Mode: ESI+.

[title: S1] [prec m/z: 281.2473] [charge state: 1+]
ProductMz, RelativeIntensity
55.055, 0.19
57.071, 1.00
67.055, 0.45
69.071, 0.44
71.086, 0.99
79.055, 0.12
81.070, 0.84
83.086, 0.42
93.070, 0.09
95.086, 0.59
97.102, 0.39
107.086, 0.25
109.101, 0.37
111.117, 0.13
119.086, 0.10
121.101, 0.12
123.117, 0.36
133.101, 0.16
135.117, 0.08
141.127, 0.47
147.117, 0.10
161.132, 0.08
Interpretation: Ion formula C18H33O2+; adduct and structure open. Retention time: 2.0 min. CE 30.
Annotated peaks: 147.117 = C11H15+; 141.127 = C9H17O+; 135.117 = C10H15+; 133.101 = C10H13+; 123.117 = C9H15+; 121.101 = C9H13+; 119.086 = C9H11+; 111.117 = C8H15+; 109.101 = C8H13+; 107.086 = C8H11+; 97.102 = C7H13+; 95.086 = C7H11+; 93.070 = C7H9+; 83.086 = C6H11+; 81.070 = C6H9+; 79.055 = C6H7+; 71.086 = C5H11+; 69.071 = C5H9+; 67.055 = C5H7+; 57.071 = C4H9+; 55.055 = C4H7+

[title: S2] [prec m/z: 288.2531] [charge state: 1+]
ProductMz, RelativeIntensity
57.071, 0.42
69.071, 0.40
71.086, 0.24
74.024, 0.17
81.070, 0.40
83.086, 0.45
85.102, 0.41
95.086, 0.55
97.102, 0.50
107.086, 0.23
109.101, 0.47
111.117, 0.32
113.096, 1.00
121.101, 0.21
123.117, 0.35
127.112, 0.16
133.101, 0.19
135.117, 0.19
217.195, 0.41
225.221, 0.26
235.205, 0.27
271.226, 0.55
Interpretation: Ion formula C16H34NO3+; adduct and structure open. Retention time: 2.0 min. CE 30.
Annotated peaks: 271.226 = C16H31O3+ (NH3 lost); 235.205 = C16H27O+ (2 H2O + NH3 lost); 225.221 = C15H29O+ (CH5NO2 lost); 217.195 = C16H25+ (H9NO3 lost); 135.117 = C10H15+; 133.101 = C10H13+; 127.112 = C8H15O+; 123.117 = C9H15+; 121.101 = C9H13+; 113.096 = C7H13O+; 111.117 = C8H15+; 109.101 = C8H13+; 107.086 = C8H11+; 97.102 = C7H13+; 95.086 = C7H11+; 85.102 = C6H13+; 83.086 = C6H11+; 81.070 = C6H9+; 71.086 = C5H11+; 69.071 = C5H9+; 57.071 = C4H9+

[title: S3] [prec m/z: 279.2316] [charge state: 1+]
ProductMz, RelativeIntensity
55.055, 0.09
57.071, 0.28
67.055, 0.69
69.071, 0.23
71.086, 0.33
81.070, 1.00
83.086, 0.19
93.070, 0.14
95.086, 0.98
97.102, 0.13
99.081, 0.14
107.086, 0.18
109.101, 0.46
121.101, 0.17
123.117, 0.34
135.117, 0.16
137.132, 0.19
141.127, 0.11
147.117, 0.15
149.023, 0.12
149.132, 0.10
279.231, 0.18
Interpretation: Ion formula C18H31O2+; adduct and structure open. Class: Fatty Acyls. Retention time: 2.0 min. CE 30.
Annotated peaks: 279.231 = C18H31O2+ (precursor); 149.132 = C11H17+; 147.117 = C11H15+; 141.127 = C9H17O+; 137.132 = C10H17+; 135.117 = C10H15+; 123.117 = C9H15+; 121.101 = C9H13+; 109.101 = C8H13+; 107.086 = C8H11+; 99.081 = C6H11O+; 97.102 = C7H13+; 95.086 = C7H11+; 93.070 = C7H9+; 83.086 = C6H11+; 81.070 = C6H9+; 71.086 = C5H11+; 69.071 = C5H9+; 67.055 = C5H7+; 57.071 = C4H9+; 55.055 = C4H7+

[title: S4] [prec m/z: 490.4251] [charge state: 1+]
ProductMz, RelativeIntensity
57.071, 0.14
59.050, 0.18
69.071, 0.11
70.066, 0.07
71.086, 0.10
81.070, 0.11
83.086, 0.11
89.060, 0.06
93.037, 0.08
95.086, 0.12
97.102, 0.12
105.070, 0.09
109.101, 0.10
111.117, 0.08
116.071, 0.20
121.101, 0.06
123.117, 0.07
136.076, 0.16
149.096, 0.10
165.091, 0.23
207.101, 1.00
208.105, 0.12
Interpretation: Ion formula C31H56NO3+; adduct and structure open. Retention time: 2.0 min. CE 30.
Annotated peaks: 207.101 = C12H15O3+; 165.091 = C10H13O2+; 149.096 = C10H13O+; 123.117 = C9H15+; 121.101 = C9H13+; 111.117 = C8H15+; 109.101 = C8H13+; 105.070 = C8H9+; 97.102 = C7H13+; 95.086 = C7H11+; 83.086 = C6H11+; 81.070 = C6H9+; 71.086 = C5H11+; 69.071 = C5H9+; 59.050 = C3H7O+; 57.071 = C4H9+

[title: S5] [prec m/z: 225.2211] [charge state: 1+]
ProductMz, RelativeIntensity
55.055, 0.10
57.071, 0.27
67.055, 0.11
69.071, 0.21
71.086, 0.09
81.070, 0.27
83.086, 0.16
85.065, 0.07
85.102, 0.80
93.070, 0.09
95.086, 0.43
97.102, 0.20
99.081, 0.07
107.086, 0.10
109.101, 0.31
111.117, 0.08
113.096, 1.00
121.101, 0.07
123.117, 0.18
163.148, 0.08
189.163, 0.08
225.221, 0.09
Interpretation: Ion formula C15H29O+; adduct and structure open. May be an in-source fragment of S2. Retention time: 2.0 min. CE 30.
Annotated peaks: 225.221 = C15H29O+ (precursor); 163.148 = C12H19+ (C3H10O lost); 123.117 = C9H15+; 121.101 = C9H13+; 113.096 = C7H13O+; 111.117 = C8H15+; 109.101 = C8H13+; 107.086 = C8H11+; 99.081 = C6H11O+; 97.102 = C7H13+; 95.086 = C7H11+; 93.070 = C7H9+; 85.102 = C6H13+; 85.065 = C5H9O+; 83.086 = C6H11+; 81.070 = C6H9+; 71.086 = C5H11+; 69.071 = C5H9+; 67.055 = C5H7+; 57.071 = C4H9+; 55.055 = C4H7+

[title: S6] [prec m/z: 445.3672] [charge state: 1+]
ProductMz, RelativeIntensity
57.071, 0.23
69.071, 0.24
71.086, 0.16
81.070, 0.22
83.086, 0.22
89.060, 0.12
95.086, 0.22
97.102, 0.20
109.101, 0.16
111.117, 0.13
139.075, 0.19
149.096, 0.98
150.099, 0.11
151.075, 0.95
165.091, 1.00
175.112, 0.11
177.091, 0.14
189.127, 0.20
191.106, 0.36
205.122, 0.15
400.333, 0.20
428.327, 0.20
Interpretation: Best ion formula, uncertain: C29H49O3+. Retention time: 1.9 min. CE 30.
Annotated peaks: 400.333 = C27H44O2+•; 205.122 = C13H17O2+; 191.106 = C12H15O2+; 189.127 = C13H17O+; 177.091 = C11H13O2+; 175.112 = C12H15O+; 165.091 = C10H13O2+; 151.075 = C9H11O2+; 149.096 = C10H13O+; 139.075 = C8H11O2+; 111.117 = C8H15+; 109.101 = C8H13+; 97.102 = C7H13+; 95.086 = C7H11+; 83.086 = C6H11+; 81.070 = C6H9+; 71.086 = C5H11+; 69.071 = C5H9+; 57.071 = C4H9+

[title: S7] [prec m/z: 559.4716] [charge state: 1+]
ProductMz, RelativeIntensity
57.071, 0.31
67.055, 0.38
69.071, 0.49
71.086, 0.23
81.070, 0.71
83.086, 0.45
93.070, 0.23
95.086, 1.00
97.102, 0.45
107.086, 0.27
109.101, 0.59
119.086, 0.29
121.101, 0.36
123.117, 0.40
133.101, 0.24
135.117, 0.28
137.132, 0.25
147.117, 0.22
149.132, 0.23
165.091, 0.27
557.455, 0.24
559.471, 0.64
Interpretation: Best ion formula, uncertain: C36H63O4+. Retention time: 1.9 min. CE 30.
Annotated peaks: 559.471 = C36H63O4+ (precursor); 165.091 = C10H13O2+; 149.132 = C11H17+; 147.117 = C11H15+; 137.132 = C10H17+; 135.117 = C10H15+; 133.101 = C10H13+; 123.117 = C9H15+; 121.101 = C9H13+; 119.086 = C9H11+; 109.101 = C8H13+; 107.086 = C8H11+; 97.102 = C7H13+; 95.086 = C7H11+; 93.070 = C7H9+; 83.086 = C6H11+; 81.070 = C6H9+; 71.086 = C5H11+; 69.071 = C5H9+; 67.055 = C5H7+; 57.071 = C4H9+

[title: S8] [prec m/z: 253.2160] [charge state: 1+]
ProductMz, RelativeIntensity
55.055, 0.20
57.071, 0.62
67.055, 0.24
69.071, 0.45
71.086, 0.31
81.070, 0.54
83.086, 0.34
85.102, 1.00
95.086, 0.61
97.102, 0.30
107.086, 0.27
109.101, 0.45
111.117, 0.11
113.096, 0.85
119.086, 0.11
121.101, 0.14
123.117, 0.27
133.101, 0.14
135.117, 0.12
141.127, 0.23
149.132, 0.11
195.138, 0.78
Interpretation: Ion formula C16H29O2+; adduct and structure open. Retention time: 2.1 min. CE 30.
Annotated peaks: 195.138 = C12H19O2+ (C4H10 lost); 149.132 = C11H17+; 141.127 = C9H17O+; 135.117 = C10H15+; 133.101 = C10H13+; 123.117 = C9H15+; 121.101 = C9H13+; 119.086 = C9H11+; 113.096 = C7H13O+; 111.117 = C8H15+; 109.101 = C8H13+; 107.086 = C8H11+; 97.102 = C7H13+; 95.086 = C7H11+; 85.102 = C6H13+; 83.086 = C6H11+; 81.070 = C6H9+; 71.086 = C5H11+; 69.071 = C5H9+; 67.055 = C5H7+; 57.071 = C4H9+; 55.055 = C4H7+

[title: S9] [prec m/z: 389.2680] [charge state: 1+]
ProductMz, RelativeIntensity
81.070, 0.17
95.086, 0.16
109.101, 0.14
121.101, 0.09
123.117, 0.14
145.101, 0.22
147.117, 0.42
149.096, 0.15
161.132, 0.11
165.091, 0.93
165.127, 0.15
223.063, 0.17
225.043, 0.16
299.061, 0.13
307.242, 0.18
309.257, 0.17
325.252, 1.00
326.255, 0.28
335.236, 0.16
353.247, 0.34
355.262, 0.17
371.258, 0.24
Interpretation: Ion formula C24H37O4+; adduct and structure open. Retention time: 2.0 min. CE 30.
Annotated peaks: 371.258 = C24H35O3+ (H2O lost); 353.247 = C24H33O2+ (2 H2O lost); 335.236 = C24H31O+ (3 H2O lost); 325.252 = C23H33O+ (CH2O2 + H2O lost); 309.257 = C23H33+ (CH4O4 lost); 307.242 = C23H31+ (CH6O4 lost); 165.127 = C11H17O+; 165.091 = C10H13O2+; 161.132 = C12H17+; 149.096 = C10H13O+; 147.117 = C11H15+; 145.101 = C11H13+; 123.117 = C9H15+; 121.101 = C9H13+; 109.101 = C8H13+; 95.086 = C7H11+; 81.070 = C6H9+

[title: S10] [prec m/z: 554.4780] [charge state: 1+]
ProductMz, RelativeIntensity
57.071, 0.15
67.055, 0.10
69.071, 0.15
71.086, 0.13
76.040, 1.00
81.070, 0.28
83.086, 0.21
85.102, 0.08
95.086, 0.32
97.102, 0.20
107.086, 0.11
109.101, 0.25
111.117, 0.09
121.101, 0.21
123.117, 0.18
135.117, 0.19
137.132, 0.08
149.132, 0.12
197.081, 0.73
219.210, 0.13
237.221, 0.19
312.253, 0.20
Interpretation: Ion formula C33H64NO5+; adduct and structure open. Retention time: 1.9 min. CE 30.
Annotated peaks: 312.253 = C18H34NO3+; 237.221 = C16H29O+; 219.210 = C16H27+; 197.081 = C10H13O4+; 149.132 = C11H17+; 137.132 = C10H17+; 135.117 = C10H15+; 123.117 = C9H15+; 121.101 = C9H13+; 111.117 = C8H15+; 109.101 = C8H13+; 107.086 = C8H11+; 97.102 = C7H13+; 95.086 = C7H11+; 85.102 = C6H13+; 83.086 = C6H11+; 81.070 = C6H9+; 76.040 = C2H6NO2+; 71.086 = C5H11+; 69.071 = C5H9+; 67.055 = C5H7+; 57.071 = C4H9+

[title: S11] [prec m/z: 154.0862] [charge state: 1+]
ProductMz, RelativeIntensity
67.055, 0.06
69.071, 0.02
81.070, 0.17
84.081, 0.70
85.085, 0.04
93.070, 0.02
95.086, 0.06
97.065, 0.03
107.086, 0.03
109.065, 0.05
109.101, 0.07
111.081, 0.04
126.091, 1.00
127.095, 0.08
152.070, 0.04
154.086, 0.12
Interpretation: Ion formula C8H12NO2+; adduct and structure open. Retention time: 2.1 min. CE 30.
Annotated peaks: 154.086 = C8H12NO2+ (precursor); 126.091 = C7H12NO+ (CO lost); 109.065 = C7H9O+ (CH3NO lost); 95.086 = C7H11+ (CHNO2 lost); 84.081 = C5H10N+ (C3H2O2 lost); 81.070 = C6H9+ (C2H3NO2 lost); 67.055 = C5H7+ (C3H5NO2 lost)

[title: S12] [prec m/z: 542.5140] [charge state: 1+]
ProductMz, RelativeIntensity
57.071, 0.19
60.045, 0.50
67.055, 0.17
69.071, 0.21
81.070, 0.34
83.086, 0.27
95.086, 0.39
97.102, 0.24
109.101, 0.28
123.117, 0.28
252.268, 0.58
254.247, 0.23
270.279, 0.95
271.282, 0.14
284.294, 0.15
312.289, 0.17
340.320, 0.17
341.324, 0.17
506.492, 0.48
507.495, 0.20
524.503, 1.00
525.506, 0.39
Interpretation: Ion C33H68NO4+, likely [M+H]+ of C33H67NO4; structure open. Class: Sphingolipids. Retention time: 2.0 min. CE 30.
Annotated peaks: 524.503 = C33H66NO3+ (H2O lost); 506.492 = C33H64NO2+ (2 H2O lost); 340.320 = C21H42NO2+; 312.289 = C19H38NO2+; 284.294 = C18H38NO+; 270.279 = C17H36NO+; 254.247 = C16H32NO+; 252.268 = C17H34N+; 123.117 = C9H15+; 109.101 = C8H13+; 97.102 = C7H13+; 95.086 = C7H11+; 83.086 = C6H11+; 81.070 = C6H9+; 69.071 = C5H9+; 67.055 = C5H7+; 60.045 = C2H6NO+; 57.071 = C4H9+

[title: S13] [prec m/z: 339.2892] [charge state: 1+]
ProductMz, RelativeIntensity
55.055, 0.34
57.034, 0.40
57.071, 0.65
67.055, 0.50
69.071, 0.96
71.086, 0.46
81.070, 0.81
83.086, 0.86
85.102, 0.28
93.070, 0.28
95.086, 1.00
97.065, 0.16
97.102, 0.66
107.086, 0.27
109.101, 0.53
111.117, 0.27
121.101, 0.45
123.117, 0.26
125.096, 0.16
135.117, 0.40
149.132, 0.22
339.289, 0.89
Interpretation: Ion C21H39O3+, likely [M+H-H2O]+ of C21H40O4; structure open. Retention time: 1.9 min. CE 30.
Annotated peaks: 339.289 = C21H39O3+ (precursor); 149.132 = C11H17+; 135.117 = C10H15+; 125.096 = C8H13O+; 123.117 = C9H15+; 121.101 = C9H13+; 111.117 = C8H15+; 109.101 = C8H13+; 107.086 = C8H11+; 97.102 = C7H13+; 97.065 = C6H9O+; 95.086 = C7H11+; 93.070 = C7H9+; 85.102 = C6H13+; 83.086 = C6H11+; 81.070 = C6H9+; 71.086 = C5H11+; 69.071 = C5H9+; 67.055 = C5H7+; 57.071 = C4H9+; 57.034 = C3H5O+; 55.055 = C4H7+

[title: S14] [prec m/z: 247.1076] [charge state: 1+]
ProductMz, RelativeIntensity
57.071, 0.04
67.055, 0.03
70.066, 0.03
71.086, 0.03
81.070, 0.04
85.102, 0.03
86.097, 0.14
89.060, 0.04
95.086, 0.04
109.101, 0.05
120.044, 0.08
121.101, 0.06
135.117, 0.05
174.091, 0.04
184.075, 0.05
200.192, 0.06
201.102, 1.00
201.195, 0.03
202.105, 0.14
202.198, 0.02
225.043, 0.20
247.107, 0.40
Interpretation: Ion C13H15N2O3+, likely [M+H]+ of C13H14N2O3; structure open. Retention time: 2.1 min. CE 30.
Annotated peaks: 247.107 = C13H15N2O3+ (precursor); 201.102 = C12H13N2O+ (CH2O2 lost); 184.075 = C12H10NO+ (CH5NO2 lost); 174.091 = C11H12NO+ (C2H3NO2 lost); 135.117 = C10H15+; 121.101 = C9H13+; 120.044 = C7H6NO+; 95.086 = C7H11+; 57.071 = C4H9+

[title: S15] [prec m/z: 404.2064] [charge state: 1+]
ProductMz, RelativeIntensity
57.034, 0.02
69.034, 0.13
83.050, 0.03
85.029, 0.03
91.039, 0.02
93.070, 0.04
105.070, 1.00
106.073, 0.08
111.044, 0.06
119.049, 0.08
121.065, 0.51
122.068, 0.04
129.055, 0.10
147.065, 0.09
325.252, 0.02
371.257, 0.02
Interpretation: Ion formula C22H30NO6+; adduct and structure open. Retention time: 2.1 min. CE 30.
Annotated peaks: 147.065 = C6H11O4+; 129.055 = C6H9O3+; 121.065 = C8H9O+; 119.049 = C8H7O+; 111.044 = C6H7O2+; 105.070 = C8H9+; 69.034 = C4H5O+

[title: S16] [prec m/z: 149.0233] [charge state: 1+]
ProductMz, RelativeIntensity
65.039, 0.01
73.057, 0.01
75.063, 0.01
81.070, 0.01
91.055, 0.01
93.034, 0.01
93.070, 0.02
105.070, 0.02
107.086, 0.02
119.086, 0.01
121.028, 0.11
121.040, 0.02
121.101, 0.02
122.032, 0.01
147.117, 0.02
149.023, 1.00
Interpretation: Ion formula C8H5O3+; adduct and structure open. Retention time: 2.1 min. CE 30.
Annotated peaks: 149.023 = C8H5O3+ (precursor); 121.028 = C7H5O2+ (CO lost); 93.034 = C6H5O+ (C2O2 lost); 65.039 = C5H5+ (C3O3 lost)

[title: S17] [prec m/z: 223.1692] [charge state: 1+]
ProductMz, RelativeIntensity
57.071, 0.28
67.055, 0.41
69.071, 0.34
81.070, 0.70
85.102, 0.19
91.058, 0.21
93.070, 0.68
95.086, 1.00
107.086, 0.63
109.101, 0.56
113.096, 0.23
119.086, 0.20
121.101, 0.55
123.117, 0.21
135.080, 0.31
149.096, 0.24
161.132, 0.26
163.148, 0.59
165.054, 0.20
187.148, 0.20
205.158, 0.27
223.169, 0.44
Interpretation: Ion formula C14H23O2+; adduct and structure open. Retention time: 2.0 min. CE 30.
Annotated peaks: 223.169 = C14H23O2+ (precursor); 205.158 = C14H21O+ (H2O lost); 187.148 = C14H19+ (2 H2O lost); 163.148 = C12H19+ (C2H4O2 lost); 161.132 = C12H17+ (C2H6O2 lost); 149.096 = C10H13O+ (C4H10O lost); 135.080 = C9H11O+ (C5H12O lost); 123.117 = C9H15+; 121.101 = C9H13+; 119.086 = C9H11+; 113.096 = C7H13O+; 109.101 = C8H13+; 107.086 = C8H11+; 95.086 = C7H11+; 93.070 = C7H9+; 85.102 = C6H13+; 81.070 = C6H9+; 69.071 = C5H9+; 67.055 = C5H7+; 57.071 = C4H9+

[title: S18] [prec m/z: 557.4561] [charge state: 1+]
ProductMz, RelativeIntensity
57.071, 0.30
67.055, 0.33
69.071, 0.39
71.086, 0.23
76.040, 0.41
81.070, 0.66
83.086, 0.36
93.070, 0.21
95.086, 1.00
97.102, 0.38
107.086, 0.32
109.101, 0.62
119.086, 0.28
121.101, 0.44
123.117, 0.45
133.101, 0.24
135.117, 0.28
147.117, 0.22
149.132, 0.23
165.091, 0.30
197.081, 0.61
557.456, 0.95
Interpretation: Ion formula C36H61O4+; adduct and structure open. Class: Fatty Acyls. Retention time: 1.9 min. CE 30.
Annotated peaks: 557.456 = C36H61O4+ (precursor); 197.081 = C10H13O4+; 165.091 = C10H13O2+; 149.132 = C11H17+; 147.117 = C11H15+; 135.117 = C10H15+; 133.101 = C10H13+; 123.117 = C9H15+; 121.101 = C9H13+; 119.086 = C9H11+; 109.101 = C8H13+; 107.086 = C8H11+; 97.102 = C7H13+; 95.086 = C7H11+; 93.070 = C7H9+; 83.086 = C6H11+; 81.070 = C6H9+; 71.086 = C5H11+; 69.071 = C5H9+; 67.055 = C5H7+; 57.071 = C4H9+

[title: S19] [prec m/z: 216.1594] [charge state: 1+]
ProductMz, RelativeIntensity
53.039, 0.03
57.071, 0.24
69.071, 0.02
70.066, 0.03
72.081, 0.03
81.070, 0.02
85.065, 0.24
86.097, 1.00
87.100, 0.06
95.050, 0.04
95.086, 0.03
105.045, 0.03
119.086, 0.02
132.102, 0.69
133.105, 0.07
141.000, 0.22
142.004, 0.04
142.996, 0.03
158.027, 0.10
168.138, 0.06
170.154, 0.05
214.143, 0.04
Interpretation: Ion C11H22NO3+, likely [M+H]+ of C11H21NO3; structure open. Retention time: 2.1 min. CE 30.
Annotated peaks: 170.154 = C10H20NO+ (CH2O2 lost); 168.138 = C10H18NO+ (CH4O2 lost); 132.102 = C6H14NO2+ (C5H8O lost); 86.097 = C5H12N+; 85.065 = C5H9O+; 57.071 = C4H9+

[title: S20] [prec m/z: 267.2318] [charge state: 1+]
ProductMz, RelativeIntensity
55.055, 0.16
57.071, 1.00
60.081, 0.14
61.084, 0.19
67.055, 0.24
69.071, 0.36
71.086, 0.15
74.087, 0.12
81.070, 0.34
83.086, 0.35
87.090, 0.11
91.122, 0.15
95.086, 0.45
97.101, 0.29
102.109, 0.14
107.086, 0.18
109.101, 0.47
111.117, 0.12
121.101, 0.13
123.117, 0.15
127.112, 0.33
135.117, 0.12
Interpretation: Ion formula C17H31O2+; adduct and structure open. Retention time: 2.0 min. CE 30.
Possible structures for C17H32O3 [M+H-H2O]+ (probability): 10-oxoheptadecanoic acid, CCCCCCCC(=O)CCCCCCCCC(=O)O (in silico) (0.13); 13-oxoheptadecanoic acid, CCCCC(=O)CCCCCCCCCCCC(=O)O (0.04); other (0.83)
Annotated peaks: 135.117 = C10H15+; 127.112 = C8H15O+; 123.117 = C9H15+; 121.101 = C9H13+; 111.117 = C8H15+; 109.101 = C8H13+; 107.086 = C8H11+; 97.101 = C7H13+; 95.086 = C7H11+; 83.086 = C6H11+; 81.070 = C6H9+; 71.086 = C5H11+; 69.071 = C5H9+; 67.055 = C5H7+; 57.071 = C4H9+; 55.055 = C4H7+

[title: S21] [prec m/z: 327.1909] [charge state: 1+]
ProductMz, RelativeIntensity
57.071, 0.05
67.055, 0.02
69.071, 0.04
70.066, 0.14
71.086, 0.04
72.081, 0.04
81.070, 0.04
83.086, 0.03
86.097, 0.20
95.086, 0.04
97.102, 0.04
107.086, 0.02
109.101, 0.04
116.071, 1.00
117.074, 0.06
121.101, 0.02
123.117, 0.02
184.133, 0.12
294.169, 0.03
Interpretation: Ion C16H27N2O5+, likely [M+H]+ of C16H26N2O5; structure open. Retention time: 2.0 min. CE 30.
Annotated peaks: 184.133 = C10H18NO2+; 116.071 = C5H10NO2+; 95.086 = C7H11+; 86.097 = C5H12N+; 81.070 = C6H9+; 72.081 = C4H10N+; 71.086 = C5H11+; 70.066 = C4H8N+; 69.071 = C5H9+; 57.071 = C4H9+

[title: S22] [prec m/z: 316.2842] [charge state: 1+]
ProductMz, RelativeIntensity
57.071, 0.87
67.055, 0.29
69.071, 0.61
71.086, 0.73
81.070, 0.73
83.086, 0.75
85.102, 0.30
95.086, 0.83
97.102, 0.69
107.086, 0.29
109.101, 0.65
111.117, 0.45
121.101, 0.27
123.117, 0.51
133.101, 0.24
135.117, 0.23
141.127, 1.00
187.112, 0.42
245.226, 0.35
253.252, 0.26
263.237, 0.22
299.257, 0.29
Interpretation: Ion C18H38NO3+, likely [M+NH4]+ of C18H34O3; structure open. Retention time: 2.0 min. CE 30.
Possible structures for C18H34O3 [M+NH4]+ (probability): 10-Oxooctadecanoic acid, CCCCCCCCC(=O)CCCCCCCCC(=O)O (0.30); FA 18:1+1O, CCCCCCCCC1OC1CCCCCCCC(=O)O (0.11); other (0.59)
Annotated peaks: 299.257 = C18H35O3+ (NH3 lost); 263.237 = C18H31O+ (2 H2O + NH3 lost); 253.252 = C17H33O+ (CH5NO2 lost); 245.226 = C18H29+ (H9NO3 lost); 141.127 = C9H17O+; 135.117 = C10H15+; 133.101 = C10H13+; 123.117 = C9H15+; 121.101 = C9H13+; 111.117 = C8H15+; 109.101 = C8H13+; 107.086 = C8H11+; 97.102 = C7H13+; 95.086 = C7H11+; 85.102 = C6H13+; 83.086 = C6H11+; 81.070 = C6H9+; 71.086 = C5H11+; 69.071 = C5H9+; 67.055 = C5H7+; 57.071 = C4H9+

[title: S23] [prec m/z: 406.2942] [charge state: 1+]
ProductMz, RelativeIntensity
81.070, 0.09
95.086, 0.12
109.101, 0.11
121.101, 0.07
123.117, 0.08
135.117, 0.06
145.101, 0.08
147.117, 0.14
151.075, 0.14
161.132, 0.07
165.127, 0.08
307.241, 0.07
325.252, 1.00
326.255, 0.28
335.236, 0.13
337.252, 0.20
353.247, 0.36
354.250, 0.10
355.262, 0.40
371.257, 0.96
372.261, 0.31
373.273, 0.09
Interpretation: Ion formula C24H40NO4+; adduct and structure open. Retention time: 2.0 min. CE 30.
Annotated peaks: 371.257 = C24H35O3+ (H2O + NH3 lost); 353.247 = C24H33O2+ (2 H2O + NH3 lost); 335.236 = C24H31O+ (H9NO3 lost); 325.252 = C23H33O+ (CH7NO3 lost); 307.241 = C23H31+ (CH9NO4 lost); 165.127 = C11H17O+; 161.132 = C12H17+; 151.075 = C9H11O2+; 147.117 = C11H15+; 145.101 = C11H13+; 135.117 = C10H15+; 123.117 = C9H15+; 121.101 = C9H13+; 109.101 = C8H13+; 95.086 = C7H11+; 81.070 = C6H9+

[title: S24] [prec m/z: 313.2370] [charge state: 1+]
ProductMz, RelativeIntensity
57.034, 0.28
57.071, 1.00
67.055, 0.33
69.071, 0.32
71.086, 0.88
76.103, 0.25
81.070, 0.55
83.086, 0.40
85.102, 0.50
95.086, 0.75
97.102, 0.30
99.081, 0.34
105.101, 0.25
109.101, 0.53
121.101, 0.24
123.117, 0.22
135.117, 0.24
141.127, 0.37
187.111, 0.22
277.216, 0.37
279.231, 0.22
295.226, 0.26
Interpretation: Ion formula C18H33O4+; adduct and structure open. Retention time: 2.1 min. CE 30.
Annotated peaks: 295.226 = C18H31O3+ (H2O lost); 277.216 = C18H29O2+ (2 H2O lost); 141.127 = C9H17O+; 135.117 = C10H15+; 123.117 = C9H15+; 121.101 = C9H13+; 109.101 = C8H13+; 99.081 = C6H11O+; 97.102 = C7H13+; 95.086 = C7H11+; 85.102 = C6H13+; 83.086 = C6H11+; 81.070 = C6H9+; 71.086 = C5H11+; 69.071 = C5H9+; 67.055 = C5H7+; 57.071 = C4H9+; 57.034 = C3H5O+

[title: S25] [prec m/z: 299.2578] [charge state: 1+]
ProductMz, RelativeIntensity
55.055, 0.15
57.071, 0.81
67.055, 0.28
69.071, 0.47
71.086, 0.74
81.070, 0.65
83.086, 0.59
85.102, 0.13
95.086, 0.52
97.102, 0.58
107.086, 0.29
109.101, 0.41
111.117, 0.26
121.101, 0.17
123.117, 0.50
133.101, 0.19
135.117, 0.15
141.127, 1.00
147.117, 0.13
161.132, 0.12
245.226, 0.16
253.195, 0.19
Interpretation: Ion formula C18H35O3+; adduct and structure open. Co-elutes with S22, which gives this ion as a fragment: possibly formed in the source. Retention time: 2.0 min. CE 30.
Annotated peaks: 245.226 = C18H29+ (3 H2O lost); 161.132 = C12H17+; 147.117 = C11H15+; 141.127 = C9H17O+; 135.117 = C10H15+; 133.101 = C10H13+; 123.117 = C9H15+; 121.101 = C9H13+; 111.117 = C8H15+; 109.101 = C8H13+; 107.086 = C8H11+; 97.102 = C7H13+; 95.086 = C7H11+; 85.102 = C6H13+; 83.086 = C6H11+; 81.070 = C6H9+; 71.086 = C5H11+; 69.071 = C5H9+; 67.055 = C5H7+; 57.071 = C4H9+; 55.055 = C4H7+

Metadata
Species: Mus musculus gut microbiota
MS platform: Thermo Q Exactive Orbitrap
Sample metadata: material: culture medium of fecal microbiota; time: 24 h; dose: 4 g/L; treatment: 13C-inulin; method: HILIC positive mode; chromatography: HILIC; SeQuant ZIC-HILIC (150 x 2.1mm, 5um)
Project: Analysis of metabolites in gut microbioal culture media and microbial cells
